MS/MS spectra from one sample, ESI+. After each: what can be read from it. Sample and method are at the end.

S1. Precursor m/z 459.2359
93.0701  3 [C7H9+]
95.0856  3 [C7H11+]
107.0858  3 [C8H11+]
109.1013  5 [C8H13+]
119.0856  3 [C9H11+]
163.1121  3 [C11H15O+]
177.0888  13 [C9H14NaO2+]
185.0940  2 [C11H14NaO+]
187.1096  5 [C11H16NaO+]
203.1047  5 [C11H16NaO2+]
245.1150  6 [C13H18NaO3+]
339.1935  8 [C20H28NaO3+ (loss of C4H8O4)]
399.2145  27 [C22H32NaO5+ (loss of C2H4O2)]
459.2349  100 [C24H36NaO7+ precursor]
Best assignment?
Likely formula C24H36O7 ([M+Na]+, ion C24H36NaO7+). Retention 611 s.

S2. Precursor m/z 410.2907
93.0700  48 [C7H9+]
107.0856  39 [C8H11+]
111.0805  33 [C7H11O+]
119.0856  29 [C9H11+]
121.1012  42 [C9H13+]
133.1012  35 [C10H13+]
135.1168  50 [C10H15+]
147.1169  34 [C11H15+]
157.1013  33 [C12H13+]
199.1482  41 [C15H19+]
223.1484  29 [C17H19+ (loss of C6H21NO5)]
225.1639  30 [C17H21+ (loss of C6H19NO5)]
283.2058  100 [C20H27O+ (loss of C3H13NO4)]
301.2163  47 [C20H29O2+ (loss of C3H11NO3)]
Best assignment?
Likely formula C23H36O5 ([M+NH4]+, ion C23H40NO5+). Retention 611 s.

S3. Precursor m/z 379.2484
81.0701  20 [C6H9+]
93.0700  18 [C7H9+]
95.0856  26 [C7H11+]
105.0700  33 [C8H9+]
107.0856  28 [C8H11+]
109.1013  25 [C8H13+]
119.0857  19 [C9H11+]
137.0962  40 [C9H13O+]
147.1169  77 [C11H15+]
163.1120  16 [C11H15O+]
165.1275  100 [C11H17O+]
215.1797  27
273.2216  40 [C19H29O+ (loss of C3H6O4)]
301.2163  47 [C20H29O2+ (loss of C2H6O3)]
Identity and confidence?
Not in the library, but it fragments like Guanacastepene E (CC(=O)OC1C(=O)C2C3OCC4=C3C(C)(CCC4O)CCC2(C)C1C(C)C) offset by +2.0157 = +H2. Likely C22H34O5, observed as [M+H]+. The link is tentative. Retention 612 s.

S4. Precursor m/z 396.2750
89.0599  12
95.0856  16 [C7H11+]
105.0701  22 [C8H9+]
107.0856  19 [C8H11+]
109.1014  17 [C8H13+]
137.0962  33 [C9H13O+]
147.1170  62 [C11H15+]
163.1119  14 [C11H15O+]
165.1276  100 [C11H17O+]
215.1798  22 [C16H23+ (loss of C6H15NO5)]
273.2215  59 [C19H29O+ (loss of C3H9NO4)]
283.2060  14 [C20H27O+ (loss of C2H11NO4)]
301.2164  57 [C20H29O2+ (loss of C2H9NO3)]
378.3159  32
What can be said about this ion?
Likely formula C22H34O5 ([M+NH4]+, ion C22H38NO5+). Retention 612 s.

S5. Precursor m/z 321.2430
93.0700  16 [C7H9+]
95.0856  19 [C7H11+]
107.0856  48 [C8H11+]
109.1013  56 [C8H13+]
121.1012  25 [C9H13+]
123.1169  44 [C9H15+ (loss of C11H18O3)]
135.1168  17 [C10H15+ (loss of C10H18O3)]
147.1169  21 [C11H15+ (loss of C9H18O3)]
149.1326  100 [C11H17+ (loss of C9H16O3)]
257.2265  24 [C19H29+ (loss of CH2O2 + H2O)]
275.2371  17 [C19H31O+ (loss of CH2O2)]
285.2214  42 [C20H29O+ (loss of 2 H2O)]
303.2320  81 [C20H31O2+ (loss of H2O)]
321.2416  18 [C20H33O3+ precursor]
Annotation?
Composition C20H33O3+; not identified further. Class: Prenol lipids. Retention 614 s.

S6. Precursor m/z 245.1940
77.0058  6 [C2H5OS+ (loss of C12H24)]
81.0701  4 [C6H9+ (loss of C8H20OS)]
83.0857  13 [C6H11+ (loss of C8H18OS)]
87.0265  5 [C4H7S+ (loss of C10H22O)]
91.0213  3 [C3H7OS+ (loss of C11H22)]
95.0856  4 [C7H11+ (loss of C7H18OS)]
97.1013  11 [C7H13+ (loss of C7H16OS)]
105.0370  3 [C4H9OS+ (loss of C10H20)]
109.1013  3 [C8H13+ (loss of C6H16OS)]
111.1169  5 [C8H15+ (loss of C6H14OS)]
119.0526  3 [C5H11OS+ (loss of C9H18)]
133.0683  3 [C6H13OS+ (loss of C8H16)]
147.0839  3 [C7H15OS+ (loss of C7H14)]
245.1936  100 [C14H29OS+ precursor]
Annotation?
Likely formula C14H28OS ([M+H]+, ion C14H29OS+). Retention 615 s.

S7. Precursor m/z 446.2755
83.0493  5 [C5H7O+]
101.0598  13 [C5H9O2+]
111.0441  34 [C6H7O2+]
129.0547  27 [C6H9O3+]
147.0653  9 [C6H11O4+]
151.1118  2
179.1068  6 [C11H15O2+]
197.1173  7 [C11H17O3+]
215.1281  69 [C11H19O4+]
233.1388  2
283.1906  5 [C16H27O4+ (loss of C6H13NO4)]
301.2012  6 [C16H29O5+ (loss of C6H11NO3)]
343.1761  2
429.2486  100 [C22H37O8+ (loss of NH3)]
Identity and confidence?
Composition C22H40NO8+; not identified further. Retention 617 s.

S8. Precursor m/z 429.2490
101.0598  23 [C5H9O2+]
107.0856  25 [C8H11+]
108.0889  14
111.0441  52 [C6H7O2+]
129.0547  42 [C6H9O3+]
147.0653  25 [C6H11O4+]
149.0962  22 [C10H13O+]
150.0995  23
167.1067  27 [C10H15O2+]
168.1102  31
215.1280  100 [C11H19O4+]
249.0308  17
250.0345  19
429.2480  99 [C22H37O8+ precursor]
What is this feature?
Composition C22H37O8+; not identified further. Retention 618 s.

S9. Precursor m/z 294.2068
137.0597  1
149.0235  1
161.0961  38 [C11H13O+ (loss of C6H15NO2)]
163.0754  1
165.0547  19 [C9H9O3+ (loss of C8H19N)]
175.1117  10 [C12H15O+ (loss of C5H13NO2)]
179.1066  9 [C11H15O2+ (loss of C6H13NO)]
203.1066  42
219.1380  1
221.1173  100 [C13H17O3+ (loss of C4H11N)]
277.1799  3
Best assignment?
Composition C17H28NO3+; not identified further. Class: Benzene and substituted derivatives. Retention 623 s.

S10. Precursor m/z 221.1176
95.0856  3
105.0701  5 [C8H9+ (loss of C5H8O3)]
119.0856  4
133.1012  6 [C10H13+ (loss of C3H4O3)]
137.0598  14 [C8H9O2+ (loss of C5H8O)]
147.1171  3
161.0962  100 [C11H13O+ (loss of C2H4O2)]
165.0548  79 [C9H9O3+ (loss of C4H8)]
175.1118  23 [C12H15O+ (loss of CH2O2)]
179.1067  67 [C11H15O2+ (loss of C2H2O)]
193.1223  4 [C12H17O2+ (loss of CO)]
203.1067  20 [C13H15O2+ (loss of H2O)]
203.1434  3
221.1173  68 [C13H17O3+ precursor]
Annotation?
Composition C13H17O3+; not identified further. Retention 623 s.

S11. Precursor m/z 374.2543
95.0856  58 [C7H11+]
97.1013  25 [C7H13+]
99.0805  90 [C6H11O+]
109.1013  72 [C8H13+]
121.1013  26 [C9H13+]
125.0962  45 [C8H13O+]
135.1168  35 [C10H15+]
137.0962  38 [C9H13O+]
155.1067  58 [C9H15O2+]
163.1118  45 [C11H15O+]
189.1122  94 [C9H17O4+ (loss of C10H19NO2)]
227.1279  100 [C12H19O4+ (loss of C7H17NO2)]
325.2012  69 [C18H29O5+ (loss of CH7NO)]
343.2118  67 [C18H31O6+ (loss of CH5N)]
Identity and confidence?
Likely formula C19H32O6 ([M+NH4]+, ion C19H36NO6+). Retention 624 s.

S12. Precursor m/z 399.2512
83.0858  26 [C6H11+]
89.0599  1
98.9843  18 [H4O4P+]
101.0962  37 [C6H13O+ (piece *CCOCCCC)]
124.9999  6 [C2H6O4P+]
143.0105  18 [C2H8O5P+]
199.0731  100 [C6H16O5P+]
225.0891  2 [C8H18O5P+ (loss of C10H22O2)]
243.0994  4 [C8H20O6P+ (loss of C10H20O)]
299.1621  37 [C12H28O6P+ (piece *OP(=O)(OCCOCCCC)OCCOCCCC)]
381.3352  1
399.2518  5 [C18H40O7P+ precursor]
What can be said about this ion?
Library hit: Tri(butoxyethyl)phosphate; C18H39O7P; [M+H]+; C(CCC)OCCOP(=O)(OCCOCCCC)OCCOCCCC. Class: Organic acids and derivatives / Organic phosphoric acids and derivatives. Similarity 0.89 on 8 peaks. Retention 626 s.

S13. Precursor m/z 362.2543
95.0856  25 [C7H11+]
97.0649  16 [C6H9O+]
101.0598  20 [C5H9O2+]
109.1013  17 [C8H13+]
111.0441  100 [C6H7O2+]
115.0754  39 [C6H11O2+]
129.0546  44 [C6H9O3+]
135.1168  23 [C10H15+]
143.0703  56 [C7H11O3+]
153.1275  39 [C10H17O+]
161.0810  52 [C7H13O4+]
185.1536  27 [C11H21O2+ (loss of C7H15NO4)]
281.1750  17 [C16H25O4+ (loss of C2H11NO2)]
331.2117  16 [C17H31O6+ (loss of CH5N)]
Best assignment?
Composition C18H36NO6+; not identified further. Class: Fatty Acyls. Retention 627 s.

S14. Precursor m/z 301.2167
81.0701  15 [C6H9+]
95.0856  22 [C7H11+]
107.0856  12 [C8H11+ (loss of C12H18O2)]
109.1013  15 [C8H13+ (loss of C12H16O2)]
119.0856  13 [C9H11+ (loss of C11H18O2)]
121.1012  13 [C9H13+ (loss of C11H16O2)]
133.1012  16 [C10H13+ (loss of C10H16O2)]
137.1325  100 [C10H17+ (loss of C10H12O2)]
147.1168  14 [C11H15+ (loss of C9H14O2)]
157.1013  15 [C12H13+ (loss of C8H16O2)]
171.1168  13 [C13H15+ (loss of C7H14O2)]
199.1483  14 [C15H19+ (loss of C5H10O2)]
283.2057  35 [C20H27O+ (loss of H2O)]
301.2160  63 [C20H29O2+ precursor]
Identity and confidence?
Composition C20H29O2+; not identified further. Retention 630 s.

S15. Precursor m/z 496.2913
83.0494  16 [C5H7O+]
107.0856  17 [C8H11+]
109.1013  20 [C8H13+]
119.0857  17 [C9H11+]
137.0962  30 [C9H13O+]
145.1013  25 [C11H13+]
163.1119  41 [C11H15O+]
165.1276  15 [C11H17O+]
181.1225  67 [C11H17O2+]
257.1540  16 [C17H21O2+]
271.2061  26 [C19H27O+]
281.1901  19
299.2010  100 [C20H27O2+ (loss of C6H15NO6)]
317.2112  27 [C20H29O3+ (loss of C6H13NO5)]
Annotation?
Likely formula C26H38O8 ([M+NH4]+, ion C26H42NO8+). Class: Prenol lipids. Retention 632 s.

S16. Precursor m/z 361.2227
81.0702  2
93.0699  2
95.0857  3
107.0855  2
109.1012  3
111.0078  3 [C5H3O3+]
121.1013  2
129.0183  100 [C5H5O4+]
135.0804  2
135.1170  2
139.0028  4
157.0134  7 [C6H5O5+]
185.0810  55 [C9H13O4+ (loss of C9H20O3)]
259.1532  2
Best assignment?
Neutral formula C18H32O7 ([M+H]+); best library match Tributyl citrate, SMILES CCCCOC(=O)CC(O)(CC(=O)OCCCC)C(=O)OCCCC. Class: Organic acids and derivatives / Carboxylic acids and derivatives. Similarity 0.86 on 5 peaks. Retention 635 s.

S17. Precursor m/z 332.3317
91.0543  41 [C7H7+]
119.0856  1
143.0705  1
240.2687  24 [C16H34N+ (loss of C7H8)]
332.3312  100 [C23H42N+ precursor]
Best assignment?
[M]+ of C23H42N: Benzyl-dimethyl-tetradecylammonium, CCCCCCCCCCCCCC[N+](C)(C)Cc1ccccc1, or an isomer much like it. Class: Benzene and substituted derivatives. Retention 635 s.
Possible structures for C23H42N [M]+ (probability): Benzyl-dimethyl-tetradecylammonium, CCCCCCCCCCCCCC[N+](C)(C)Cc1ccccc1 0.49; other 0.51

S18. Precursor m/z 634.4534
85.1014  19 [C6H13+ (piece *CCCCCC)]
87.0442  17 [C4H7O2+]
89.0598  100 [C4H9O2+ (piece *CCOCCO)]
121.0649  22 [C8H9O+]
131.0704  8 [C6H11O3+]
133.0860  71 [C6H13O3+ (piece *CCOCCOCCO)]
147.0805  11 [C10H11O+]
149.0963  8 [C10H13O+]
165.0913  15 [C10H13O2+]
177.1124  20 [C8H17O4+ (piece *CCOCCOCCOCCO)]
247.2059  23 [C17H27O+ (piece *CCOc1ccc(CCCCCCCCC)cc1)]
291.2320  36 [C19H31O2+ (piece *CCOCCOc1ccc(CCCCCCCCC)cc1)]
335.2583  10 [C21H35O3+ (piece *CCOCCOCCOc1ccc(CCCCCCCCC)cc1)]
617.4260  11 [C33H61O10+ (loss of NH3)]
Which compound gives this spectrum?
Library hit: Nonoxynol-9; C33H60O10; [M+NH4]+; O(CCOCCO)CCOCCOCCOCCOCCOCCOCCOc1ccc(CCCCCCCCC)cc1. (Benzenoids > Phenol ethers). Retention 641 s.

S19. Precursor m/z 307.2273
95.0856  7 [C7H11+]
107.0856  12 [C8H11+]
109.1012  8 [C8H13+ (loss of C11H18O3)]
121.1012  8 [C9H13+ (loss of C10H18O3)]
133.1012  6 [C10H13+ (loss of C9H18O3)]
135.1168  9 [C10H15+ (loss of C9H16O3)]
147.1169  9 [C11H15+ (loss of C8H16O3)]
149.0961  6 [C10H13O+ (loss of C9H18O2)]
151.1118  7 [C10H15O+ (loss of C9H16O2)]
161.1325  6 [C12H17+ (loss of C7H14O3)]
163.1118  16 [C11H15O+ (loss of C8H16O2)]
247.2058  19 [C17H27O+ (loss of C2H4O2)]
257.2265  9
275.2007  100 [C18H27O2+ (loss of CH4O)]
Identity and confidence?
Likely formula C19H30O3 ([M+H]+, ion C19H31O3+). Retention 642 s.

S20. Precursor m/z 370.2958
85.1013  25 [C6H13+]
89.0598  33
93.0700  10 [C7H9+]
95.0492  4 [C6H7O+]
121.0648  78 [C8H9O+]
133.0859  18
139.0753  8 [C8H11O2+]
147.0805  4 [C10H11O+]
165.0911  59 [C10H13O2+]
180.1382  6 [C11H18NO+ (loss of C10H22O3)]
209.1175  4
227.1279  100 [C12H19O4+ (loss of C9H21N)]
Best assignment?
Likely formula C21H36O4 ([M+NH4]+, ion C21H40NO4+). Class: Phenol ethers. Retention 645 s.
Possible structures for C21H36O4 [M+NH4]+ (probability): CCCCCCC(C)(C)c1ccc(OCCOCCOCCO)cc1 0.29; other 0.71

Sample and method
Source given for the study: environmental samples
Mass spectrometer: Q Exactive
Study design: Non-targeted metabolomics of dissolved organic matter extracted from coral reef seawater in Curacao. The runs are environmental samples with blanks and a pooled QC, and no experimental groups are defined.
Preparation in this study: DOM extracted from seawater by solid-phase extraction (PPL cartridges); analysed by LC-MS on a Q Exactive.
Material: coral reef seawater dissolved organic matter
Extract: solid-phase extraction (PPL)
Setting: coral reef
Method: Q Exactive LC-MS
Dataset: DOM - Curacao Coral Reef
Repository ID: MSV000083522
